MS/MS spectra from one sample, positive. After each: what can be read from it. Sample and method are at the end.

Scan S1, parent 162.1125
56.0502(3) <C3H6N+>
60.0815(26) <C3H10N+>
73.0113(3)
75.0268(2)
76.0399(2) <C2H6NO2+ (loss of C5H10O)>
84.9602(2)
85.0289(14) <C4H5O2+ (loss of C3H11NO)>
90.0376(2)
102.0553(2) <C4H8NO2+ (loss of C3H8O)>
102.0917(12) <C5H12NO+ (loss of C2H4O2)>
103.0393(38) <C4H7O3+ (loss of C3H9N)>
116.0531(5)
162.1124(100) <precursor>
Result: The ion is C7H16NO3+. Class: Organonitrogen compounds. Eluted at 0.5 min.

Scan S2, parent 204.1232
60.0815(13) <C3H10N+>
85.0289(100) <C4H5O2+>
145.0495(10) <C6H9O4+ (loss of C3H9N)>
204.1220(30) <precursor>
Result: The ion is C9H18NO4+. Class: Carboxylic acids and derivatives. Eluted at 0.5 min.

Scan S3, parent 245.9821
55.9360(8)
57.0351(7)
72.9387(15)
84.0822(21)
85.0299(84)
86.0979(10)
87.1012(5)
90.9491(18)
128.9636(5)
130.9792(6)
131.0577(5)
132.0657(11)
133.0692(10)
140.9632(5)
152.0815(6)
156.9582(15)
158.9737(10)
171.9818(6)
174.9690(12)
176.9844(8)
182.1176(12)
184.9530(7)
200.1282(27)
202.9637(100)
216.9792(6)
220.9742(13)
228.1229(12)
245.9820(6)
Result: No annotation. Eluted at 0.6 min.

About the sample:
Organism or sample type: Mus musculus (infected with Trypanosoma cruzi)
Instrument: Q Exactive
Preparation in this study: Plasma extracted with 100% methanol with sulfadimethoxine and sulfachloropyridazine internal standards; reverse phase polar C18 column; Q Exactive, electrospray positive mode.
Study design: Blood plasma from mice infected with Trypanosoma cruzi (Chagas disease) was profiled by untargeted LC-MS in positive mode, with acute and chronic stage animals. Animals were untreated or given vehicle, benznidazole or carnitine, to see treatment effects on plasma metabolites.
This injection: treatment: carnitine; health: acute Chagas disease; material: blood plasma; extract: methanol (100%); method: polar C18, positive mode, Q Exactive; latitude and longitude as deposited: 35.19 N, 97.44 W
Data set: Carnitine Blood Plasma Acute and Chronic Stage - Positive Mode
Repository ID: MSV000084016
